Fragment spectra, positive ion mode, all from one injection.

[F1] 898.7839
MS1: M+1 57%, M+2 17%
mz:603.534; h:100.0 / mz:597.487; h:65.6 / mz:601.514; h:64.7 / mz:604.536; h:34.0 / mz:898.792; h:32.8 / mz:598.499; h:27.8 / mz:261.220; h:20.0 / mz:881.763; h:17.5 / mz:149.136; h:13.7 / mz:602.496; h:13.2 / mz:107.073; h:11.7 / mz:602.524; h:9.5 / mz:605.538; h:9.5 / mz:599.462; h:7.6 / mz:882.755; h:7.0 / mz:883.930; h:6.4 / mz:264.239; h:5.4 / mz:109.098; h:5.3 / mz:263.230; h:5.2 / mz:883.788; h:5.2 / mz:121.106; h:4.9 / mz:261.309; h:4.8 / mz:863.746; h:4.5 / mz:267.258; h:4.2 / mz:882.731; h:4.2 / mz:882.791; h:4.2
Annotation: Composition C57H104NO6+; not identified further. Likely class: Glycerolipids. Confidence 0.99. Eluted at 504 s. CE 20.
Peak assignments: m/z 898.792 C57H104NO6+ (precursor); m/z 882.755 C56H100NO6+ (loss of CH4); m/z 881.763 C57H101O6+ (loss of NH3); m/z 863.746 C57H99O5+ (loss of H2O + NH3); m/z 603.534 C39H71O4+; m/z 601.514 C39H69O4+; m/z 599.462 C38H63O5+; m/z 598.499 C35H68NO6+; m/z 597.487 C39H65O4+; m/z 261.220 C18H29O+

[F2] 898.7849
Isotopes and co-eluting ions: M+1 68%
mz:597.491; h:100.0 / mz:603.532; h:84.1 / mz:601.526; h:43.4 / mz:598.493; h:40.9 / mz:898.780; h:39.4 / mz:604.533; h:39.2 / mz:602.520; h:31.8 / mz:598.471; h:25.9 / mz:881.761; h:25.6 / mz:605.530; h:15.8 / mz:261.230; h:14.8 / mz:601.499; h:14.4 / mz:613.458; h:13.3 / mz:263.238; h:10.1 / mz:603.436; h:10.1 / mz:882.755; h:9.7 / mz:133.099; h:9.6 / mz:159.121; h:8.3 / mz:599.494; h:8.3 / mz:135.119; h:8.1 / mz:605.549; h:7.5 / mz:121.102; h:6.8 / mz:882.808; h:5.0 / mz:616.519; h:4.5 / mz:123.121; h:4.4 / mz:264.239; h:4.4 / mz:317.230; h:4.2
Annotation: Composition C57H104NO6+; not identified further. Likely class: Glycerolipids. Confidence 0.99. Eluted at 502 s. CE 20.
Peak assignments: m/z 898.780 C57H104NO6+ (precursor); m/z 882.755 C56H100NO6+ (loss of CH4); m/z 881.761 C57H101O6+ (loss of NH3); m/z 605.549 C39H73O4+; m/z 603.532 C39H71O4+; m/z 602.520 C38H68NO4+; m/z 597.491 C39H65O4+; m/z 263.238 C18H31O+; m/z 121.102 C9H13+

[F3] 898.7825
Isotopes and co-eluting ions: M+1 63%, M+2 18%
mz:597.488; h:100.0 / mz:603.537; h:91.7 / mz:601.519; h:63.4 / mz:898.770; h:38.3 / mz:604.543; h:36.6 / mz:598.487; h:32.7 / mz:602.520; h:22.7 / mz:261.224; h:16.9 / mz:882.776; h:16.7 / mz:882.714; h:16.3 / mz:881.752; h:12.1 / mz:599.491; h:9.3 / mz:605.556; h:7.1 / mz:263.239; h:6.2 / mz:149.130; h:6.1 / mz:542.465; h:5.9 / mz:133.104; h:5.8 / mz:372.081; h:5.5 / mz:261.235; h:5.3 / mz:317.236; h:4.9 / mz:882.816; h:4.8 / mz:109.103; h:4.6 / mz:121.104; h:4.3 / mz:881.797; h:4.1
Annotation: Composition C57H104NO6+; not identified further. Likely class: Glycerolipids. Confidence 0.99. Eluted at 503 s. CE 20.
Peak assignments: m/z 881.752 C57H101O6+ (loss of NH3); m/z 605.556 C39H73O4+; m/z 603.537 C39H71O4+; m/z 601.519 C39H69O4+; m/z 598.487 C38H64NO4+; m/z 597.488 C39H65O4+; m/z 263.239 C18H31O+; m/z 261.224 C18H29O+

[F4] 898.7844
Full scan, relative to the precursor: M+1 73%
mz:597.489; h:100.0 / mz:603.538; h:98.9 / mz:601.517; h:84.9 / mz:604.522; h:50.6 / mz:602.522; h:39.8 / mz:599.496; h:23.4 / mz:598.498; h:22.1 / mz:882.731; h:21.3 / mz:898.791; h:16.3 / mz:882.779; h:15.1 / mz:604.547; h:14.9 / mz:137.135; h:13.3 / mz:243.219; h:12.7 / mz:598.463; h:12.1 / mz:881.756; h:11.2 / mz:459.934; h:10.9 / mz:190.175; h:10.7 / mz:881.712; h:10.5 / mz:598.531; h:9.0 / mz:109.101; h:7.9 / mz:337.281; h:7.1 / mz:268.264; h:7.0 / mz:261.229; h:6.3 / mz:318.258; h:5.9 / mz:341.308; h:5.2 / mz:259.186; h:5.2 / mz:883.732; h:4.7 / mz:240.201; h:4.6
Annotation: Composition C57H104NO6+; not identified further. Likely class: Glycerolipids. Confidence 0.98. Eluted at 505 s. CE 20.
Peak assignments: m/z 898.791 C57H104NO6+ (precursor); m/z 881.756 C57H101O6+ (loss of NH3); m/z 604.547 C35H74NO6+; m/z 603.538 C39H71O4+; m/z 601.517 C39H69O4+; m/z 598.498 C35H68NO6+; m/z 597.489 C39H65O4+; m/z 268.264 C17H34NO+; m/z 109.101 C8H13+

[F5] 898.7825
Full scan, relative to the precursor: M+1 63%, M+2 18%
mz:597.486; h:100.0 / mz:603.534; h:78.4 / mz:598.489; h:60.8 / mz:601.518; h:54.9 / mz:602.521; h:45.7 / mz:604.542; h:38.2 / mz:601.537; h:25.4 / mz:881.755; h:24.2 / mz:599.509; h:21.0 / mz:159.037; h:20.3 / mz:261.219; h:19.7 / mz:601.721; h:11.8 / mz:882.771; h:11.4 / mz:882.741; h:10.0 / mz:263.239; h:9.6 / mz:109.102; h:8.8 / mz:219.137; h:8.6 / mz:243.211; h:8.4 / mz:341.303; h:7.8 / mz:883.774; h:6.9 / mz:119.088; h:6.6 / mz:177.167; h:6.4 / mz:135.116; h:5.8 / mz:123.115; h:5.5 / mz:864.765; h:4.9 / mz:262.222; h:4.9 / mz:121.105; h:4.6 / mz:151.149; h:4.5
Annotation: Composition C57H104NO6+; not identified further. Likely class: Glycerolipids. Confidence 0.99. Eluted at 503 s. CE 20.
Peak assignments: m/z 881.755 C57H101O6+ (loss of NH3); m/z 603.534 C39H71O4+; m/z 602.521 C38H68NO4+; m/z 601.537 C36H73O6+; m/z 601.518 C39H69O4+; m/z 599.509 C39H67O4+; m/z 598.489 C38H64NO4+; m/z 597.486 C39H65O4+; m/z 341.303 C21H41O3+; m/z 263.239 C18H31O+; m/z 261.219 C18H29O+; m/z 243.211 C18H27+; m/z 219.137 C14H19O2+; m/z 151.149 C11H19+; m/z 135.116 C10H15+; m/z 123.115 C9H15+; m/z 109.102 C8H13+

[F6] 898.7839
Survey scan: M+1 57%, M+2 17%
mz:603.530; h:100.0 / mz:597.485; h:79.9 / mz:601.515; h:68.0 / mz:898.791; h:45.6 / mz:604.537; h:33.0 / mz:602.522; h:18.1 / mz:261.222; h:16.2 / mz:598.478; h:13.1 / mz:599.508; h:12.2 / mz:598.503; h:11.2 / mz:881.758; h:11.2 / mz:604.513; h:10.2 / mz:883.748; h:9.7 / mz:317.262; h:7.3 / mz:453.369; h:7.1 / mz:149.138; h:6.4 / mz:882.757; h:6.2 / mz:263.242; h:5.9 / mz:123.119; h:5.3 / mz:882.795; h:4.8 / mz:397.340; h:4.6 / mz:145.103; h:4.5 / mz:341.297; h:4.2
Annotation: Level 3: TG 54:5 | C57H100O6 | [M+NH4]+. Eluted at 503 s. CE 20.
Peak assignments: m/z 898.791 C57H104NO6+ (precursor); m/z 882.757 C56H100NO6+ (loss of CH4); m/z 881.758 C57H101O6+ (loss of NH3); m/z 603.530 C39H71O4+; m/z 601.515 C39H69O4+; m/z 599.508 C39H67O4+; m/z 598.503 C35H68NO6+; m/z 598.478 C38H64NO4+; m/z 597.485 C39H65O4+; m/z 453.369 C31H49O2+; m/z 261.222 C18H29O+

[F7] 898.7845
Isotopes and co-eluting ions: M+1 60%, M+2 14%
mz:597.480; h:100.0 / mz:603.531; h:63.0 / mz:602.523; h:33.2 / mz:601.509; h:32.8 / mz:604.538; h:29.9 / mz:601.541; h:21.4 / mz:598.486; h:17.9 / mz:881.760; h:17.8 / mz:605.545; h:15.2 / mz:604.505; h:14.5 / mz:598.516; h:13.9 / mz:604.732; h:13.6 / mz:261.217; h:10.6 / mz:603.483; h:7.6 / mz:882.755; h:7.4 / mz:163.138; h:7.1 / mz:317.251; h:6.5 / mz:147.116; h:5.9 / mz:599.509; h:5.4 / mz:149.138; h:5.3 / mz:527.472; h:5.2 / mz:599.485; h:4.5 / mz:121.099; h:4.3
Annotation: Composition C57H104NO6+; not identified further. Likely class: Glycerolipids. Confidence 0.99. Eluted at 504 s. CE 20.
Peak assignments: m/z 882.755 C56H100NO6+ (loss of CH4); m/z 881.760 C57H101O6+ (loss of NH3); m/z 605.545 C39H73O4+; m/z 603.531 C39H71O4+; m/z 601.541 C36H73O6+; m/z 599.509 C39H67O4+; m/z 598.516 C39H68NO3+; m/z 527.472 C32H63O5+; m/z 317.251 C21H33O2+; m/z 147.116 C11H15+

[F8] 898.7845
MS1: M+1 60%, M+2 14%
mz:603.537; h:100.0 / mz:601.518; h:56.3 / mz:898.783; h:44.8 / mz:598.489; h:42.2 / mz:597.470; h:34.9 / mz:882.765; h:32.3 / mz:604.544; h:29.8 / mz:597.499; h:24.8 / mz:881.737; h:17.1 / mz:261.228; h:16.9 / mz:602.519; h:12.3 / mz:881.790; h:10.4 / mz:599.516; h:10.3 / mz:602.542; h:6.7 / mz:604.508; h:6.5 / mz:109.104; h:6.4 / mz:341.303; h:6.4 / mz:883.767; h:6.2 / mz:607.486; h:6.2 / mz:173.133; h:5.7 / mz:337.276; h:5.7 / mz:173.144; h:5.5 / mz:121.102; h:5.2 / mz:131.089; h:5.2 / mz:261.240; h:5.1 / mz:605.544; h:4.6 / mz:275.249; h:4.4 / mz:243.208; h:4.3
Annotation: Composition C57H104NO6+; not identified further. Likely class: Glycerolipids. Confidence 0.95. Eluted at 504 s. CE 20.
Peak assignments: m/z 898.783 C57H104NO6+ (precursor); m/z 605.544 C39H73O4+; m/z 603.537 C39H71O4+; m/z 602.542 C35H72NO6+; m/z 601.518 C39H69O4+; m/z 598.489 C38H64NO4+; m/z 341.303 C21H41O3+; m/z 337.276 C21H37O3+; m/z 261.240 C15H33O3+; m/z 243.208 C18H27+; m/z 173.133 C13H17+; m/z 121.102 C9H13+

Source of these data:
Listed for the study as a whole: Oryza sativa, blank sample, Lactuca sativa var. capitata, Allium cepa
Acquired on: Waters Xevo G2 Q-Tof
Sample: tissue: subterranean tuber epidermis; cultivar: Danshaku; organism: Solanum tuberosum
Dataset: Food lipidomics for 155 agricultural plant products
